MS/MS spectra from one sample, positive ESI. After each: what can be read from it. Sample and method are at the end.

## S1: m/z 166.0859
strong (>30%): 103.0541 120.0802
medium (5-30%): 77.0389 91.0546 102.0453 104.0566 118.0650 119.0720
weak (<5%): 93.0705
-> Assigned ions: 120.0802 C8H10N+, 103.0541 C8H7+, 91.0546 C7H7+. Level 3: C9H11NO2 | [M+H]+ | Phenylalanine or isomer | NC(Cc1ccccc1)C(=O)O. Compound class: Organic acids and derivatives > Carboxylic acids and derivatives. RT 32 s.

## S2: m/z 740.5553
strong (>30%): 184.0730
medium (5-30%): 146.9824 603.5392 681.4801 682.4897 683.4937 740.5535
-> Composition C40H80NNaO7P+; not identified further. RT 621 s.

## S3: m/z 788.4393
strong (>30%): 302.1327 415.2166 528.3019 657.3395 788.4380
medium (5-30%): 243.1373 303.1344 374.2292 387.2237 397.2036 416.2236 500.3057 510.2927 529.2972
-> Fragment formulas: 397.2036 C13H29N6O8+, 387.2237 C17H31N4O6+, 243.1373 C16H19O2+. Likely formula C35H61N7O13 ([M+H]+, ion C35H62N7O13+). Class: Carboxylic acids and derivatives. RT 242 s.

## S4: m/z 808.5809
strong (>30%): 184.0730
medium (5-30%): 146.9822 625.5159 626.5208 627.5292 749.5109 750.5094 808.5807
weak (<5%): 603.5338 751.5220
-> Composition C44H84NNaO8P+; not identified further. Class: Glycerophospholipids. Another ion of the same compound would help confirm this. RT 574 s.

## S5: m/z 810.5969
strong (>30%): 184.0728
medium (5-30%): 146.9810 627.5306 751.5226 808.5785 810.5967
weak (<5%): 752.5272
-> Fragments: 751.5226 C41H77NaO8P+, 146.9810 C2H5NaO4P+. Composition C44H86NNaO8P+; not identified further. Class: Glycerophospholipids. RT 625 s.

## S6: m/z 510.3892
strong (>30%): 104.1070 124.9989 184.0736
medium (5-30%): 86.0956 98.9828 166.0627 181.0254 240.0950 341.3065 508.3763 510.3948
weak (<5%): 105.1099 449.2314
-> Diagnostic: 104.1070 choline. Level 3: C26H56NO6P | [M+H]+ | LPC O-18:0 or isomer. Compound class: ether lysophosphatidylcholine. RT 455 s.

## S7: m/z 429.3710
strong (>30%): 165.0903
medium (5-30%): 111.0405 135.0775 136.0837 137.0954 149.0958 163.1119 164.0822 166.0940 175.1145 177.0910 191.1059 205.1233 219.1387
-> Fragment formulas: 191.1059 C12H15O2+, 177.0910 C11H13O2+, 165.0903 C10H13O2+, 163.1119 C11H15O+. Composition C29H49O2+; not identified further. RT 709 s.

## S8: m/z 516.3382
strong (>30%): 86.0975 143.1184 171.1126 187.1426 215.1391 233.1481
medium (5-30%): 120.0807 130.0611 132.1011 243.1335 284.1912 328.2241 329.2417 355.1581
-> Peaks explained: 171.1126 C8H15N2O2+, 143.1184 C7H15N2O+. Likely formula C24H45N5O7 ([M+H]+, ion C24H46N5O7+). Class: Carboxylic acids and derivatives. RT 241 s.

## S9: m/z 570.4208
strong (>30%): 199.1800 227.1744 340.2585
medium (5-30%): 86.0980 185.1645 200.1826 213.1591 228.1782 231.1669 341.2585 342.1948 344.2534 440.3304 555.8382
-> Peaks explained: 340.2585 C18H34N3O3+, 227.1744 C12H23N2O2+, 199.1800 C11H23N2O+, 185.1645 C10H21N2O+. Likely formula C29H55N5O6 ([M+H]+, ion C29H56N5O6+). RT 267 s.

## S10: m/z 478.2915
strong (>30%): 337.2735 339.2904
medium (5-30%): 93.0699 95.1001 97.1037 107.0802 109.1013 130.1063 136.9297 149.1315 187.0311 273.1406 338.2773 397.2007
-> Peaks explained: 337.2735 C21H37O3+, 149.1315 C11H17+, 109.1013 C8H13+, 93.0699 C7H9+. Composition C23H45NO7P+; not identified further. RT 379 s.

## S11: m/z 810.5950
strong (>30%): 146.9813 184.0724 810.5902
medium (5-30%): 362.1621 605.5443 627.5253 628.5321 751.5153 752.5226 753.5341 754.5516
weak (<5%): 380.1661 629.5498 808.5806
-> Fragments: 629.5498 C41H73O4+, 605.5443 C37H74NaO4+, 146.9813 C2H5NaO4P+. Composition C44H86NNaO8P+; not identified further. RT 654 s.

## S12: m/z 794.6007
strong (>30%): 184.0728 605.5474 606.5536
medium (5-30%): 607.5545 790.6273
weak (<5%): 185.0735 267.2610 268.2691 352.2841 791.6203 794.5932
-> Main product ions: 605.5474 C39H73O4+, 352.2841 C21H38NO3+. [M+H]+ of PC O-38:5, C46H84NO7P (rule-based lipid annotation). Sum composition; the individual chains are not resolved. RT 801 s.

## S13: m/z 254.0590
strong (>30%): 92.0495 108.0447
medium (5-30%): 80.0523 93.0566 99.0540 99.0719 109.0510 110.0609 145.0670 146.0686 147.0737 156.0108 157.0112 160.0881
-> Main product ions: 156.0108 C6H6NO2S+, 108.0447 C6H6NO+, 92.0495 C6H6N+. Likely formula C10H11N3O3S ([M+H]+, ion C10H12N3O3S+). RT 224 s.

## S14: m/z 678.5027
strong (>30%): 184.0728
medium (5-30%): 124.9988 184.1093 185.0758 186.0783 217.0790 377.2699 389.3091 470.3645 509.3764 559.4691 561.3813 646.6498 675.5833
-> Fragments are those of a phosphatidylcholine. Mass fits PC 28:0, C36H72NO8P, as [M+H]+. Sum composition; the individual chains are not resolved. RT 764 s.

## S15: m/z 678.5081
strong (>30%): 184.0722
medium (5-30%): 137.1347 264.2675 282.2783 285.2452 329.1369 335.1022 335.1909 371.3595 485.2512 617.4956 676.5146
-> Fragments: 282.2783 C18H36NO+, 264.2675 C18H34N+. Level 3: PC 28:0 | C36H72NO8P | [M+H]+. RT 738 s.

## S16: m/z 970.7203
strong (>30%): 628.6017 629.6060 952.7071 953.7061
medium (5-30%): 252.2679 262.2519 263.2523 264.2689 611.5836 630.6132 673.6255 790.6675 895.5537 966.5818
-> Likely formula C54H99NO13 ([M+H]+, ion C54H100NO13+). RT 593 s.

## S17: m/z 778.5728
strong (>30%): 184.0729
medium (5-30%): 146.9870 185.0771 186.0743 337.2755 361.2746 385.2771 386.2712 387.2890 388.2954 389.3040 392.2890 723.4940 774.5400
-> Peaks explained: 389.3040 C25H41O3+, 388.2954 C21H43NO3P+, 387.2890 C25H39O3+. Composition C45H81NO7P+; not identified further. Class: Glycerophospholipids. RT 510 s.

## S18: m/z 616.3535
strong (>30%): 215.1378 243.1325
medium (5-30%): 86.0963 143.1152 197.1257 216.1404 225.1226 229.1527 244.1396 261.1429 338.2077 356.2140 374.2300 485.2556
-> Assigned ions: 338.2077 C17H28N3O4+, 215.1378 C10H19N2O3+. Likely formula C28H49N5O10 ([M+H]+, ion C28H50N5O10+). RT 237 s.

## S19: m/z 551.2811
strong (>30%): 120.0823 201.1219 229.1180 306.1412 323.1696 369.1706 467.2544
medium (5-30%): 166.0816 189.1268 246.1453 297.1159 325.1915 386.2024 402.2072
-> Assigned ions: 386.2024 C16H28N5O6+, 369.1706 C11H25N6O8+, 325.1915 C20H25N2O2+, 229.1180 C10H17N2O4+, 189.1268 C13H17O+, 166.0816 C4H12N3O4+. Likely formula C25H38N6O8 ([M+H]+, ion C25H39N6O8+). RT 217 s.

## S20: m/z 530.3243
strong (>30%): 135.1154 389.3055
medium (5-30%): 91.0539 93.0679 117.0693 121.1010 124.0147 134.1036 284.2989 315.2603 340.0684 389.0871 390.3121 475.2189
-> Peaks explained: 390.3121 C21H45NO3P+, 389.3055 C25H41O3+, 91.0539 C7H7+. Composition C27H49NO7P+; not identified further. Class: Glycerophospholipids. RT 410 s.

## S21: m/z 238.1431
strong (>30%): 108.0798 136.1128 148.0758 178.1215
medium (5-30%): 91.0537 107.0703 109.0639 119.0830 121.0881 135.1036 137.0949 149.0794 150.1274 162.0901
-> Assigned ions: 178.1215 C11H16NO+, 148.0758 C9H10NO+, 108.0798 C7H10N+, 107.0703 C4H11O3+. Likely formula C13H19NO3 ([M+H]+, ion C13H20NO3+). RT 305 s.

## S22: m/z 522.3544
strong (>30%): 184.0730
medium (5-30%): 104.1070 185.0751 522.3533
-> Lipid: LPC 18:1 (C26H52NO7P, [M+H]+). RT 411 s.

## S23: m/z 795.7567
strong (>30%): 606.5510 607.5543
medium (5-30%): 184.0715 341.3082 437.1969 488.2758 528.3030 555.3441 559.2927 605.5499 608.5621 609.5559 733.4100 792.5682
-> Unassigned. RT 356 s.

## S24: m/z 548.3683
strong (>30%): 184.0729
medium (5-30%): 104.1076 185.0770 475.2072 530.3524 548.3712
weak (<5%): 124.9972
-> LPC 20:2, C28H54NO7P, [M+H]+; lysophosphatidylcholine by its class-specific fragments. RT 423 s.

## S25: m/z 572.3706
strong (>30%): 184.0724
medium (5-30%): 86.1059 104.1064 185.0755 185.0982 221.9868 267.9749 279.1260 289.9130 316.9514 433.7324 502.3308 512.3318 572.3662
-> Level 3: LPC 22:4 | C30H54NO7P | [M+H]+. Double-bond position and branching are not determined. RT 417 s.

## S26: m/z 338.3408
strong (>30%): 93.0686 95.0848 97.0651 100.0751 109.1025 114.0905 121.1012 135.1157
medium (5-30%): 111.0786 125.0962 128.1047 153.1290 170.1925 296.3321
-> Assigned ions: 97.0651 C6H9O+, 95.0848 C7H11+. Composition C22H44NO+; not identified further. RT 590 s.

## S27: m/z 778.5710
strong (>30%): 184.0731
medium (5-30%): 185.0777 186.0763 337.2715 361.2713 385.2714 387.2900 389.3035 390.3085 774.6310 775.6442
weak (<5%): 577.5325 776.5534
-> Fragment formulas: 389.3035 C25H41O3+, 387.2900 C25H39O3+. Likely formula C45H80NO7P ([M+H]+, ion C45H81NO7P+). RT 591 s.

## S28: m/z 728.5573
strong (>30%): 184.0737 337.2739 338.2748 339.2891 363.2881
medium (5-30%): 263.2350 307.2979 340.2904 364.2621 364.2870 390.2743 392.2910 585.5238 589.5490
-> [M+H]+ of PE O-36:3, C41H78NO7P. RT 504 s.

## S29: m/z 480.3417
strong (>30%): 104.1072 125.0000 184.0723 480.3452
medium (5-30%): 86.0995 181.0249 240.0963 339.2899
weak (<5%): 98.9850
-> Fragment formulas: 339.2899 C21H39O3+, 181.0249 C5H10O5P+, 125.0000 C2H6O4P+, 104.1072 C5H14NO+. Likely formula C24H50NO6P ([M+H]+, ion C24H51NO6P+). Class: Glycerophospholipids. RT 413 s.

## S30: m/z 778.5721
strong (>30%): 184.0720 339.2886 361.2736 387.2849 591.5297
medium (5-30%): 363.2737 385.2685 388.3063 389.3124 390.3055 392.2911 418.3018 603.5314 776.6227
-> Peaks explained: 603.5314 C39H71O4+, 361.2736 C23H37O3+, 339.2886 C21H39O3+. Ion formula probably C45H81NO7P+. Class: Glycerophospholipids. RT 447 s.

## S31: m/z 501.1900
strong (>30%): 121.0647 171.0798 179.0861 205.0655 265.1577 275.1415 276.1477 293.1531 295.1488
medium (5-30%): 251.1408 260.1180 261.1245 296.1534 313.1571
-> Main product ions: 275.1415 C20H19O+, 265.1577 C19H21O+. Putatively Fluticasone propionate (C25H31F3O5S, [M+H]+): CCC(=O)OC1(C(=O)SCF)C(C)CC2C3CC(F)C4=CC(=O)C=CC4(C)C3(F)C(O)CC21C. (Steroids and steroid derivatives). RT 393 s.

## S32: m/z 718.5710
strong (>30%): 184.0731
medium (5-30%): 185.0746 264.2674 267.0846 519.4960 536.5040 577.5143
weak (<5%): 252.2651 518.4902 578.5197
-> Peaks explained: 536.5040 C34H66NO3+, 264.2674 C18H34N+. Level 3: PC O-32:1 | C40H80NO7P | [M+H]+. Sum composition; the individual chains are not resolved. RT 643 s.

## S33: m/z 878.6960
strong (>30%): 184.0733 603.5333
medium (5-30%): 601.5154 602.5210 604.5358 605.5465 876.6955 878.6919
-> Fragment formulas: 605.5465 C39H73O4+, 603.5333 C39H71O4+, 601.5154 C39H69O4+. Likely formula C52H96NO7P ([M+H]+, ion C52H97NO7P+). Class: Glycerophospholipids. RT 796 s.

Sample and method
Species: Homo sapiens
MS platform: maXis
Sample metadata: clinical group: cystic fibrosis; material: sputum; method: Bruker maXis Impact II, C18 reversed-phase LC-MS/MS; extract: ethyl acetate and methanol
Title: Longitudinal CF Sputum Samples
Keywords: Cystic Fibrosis
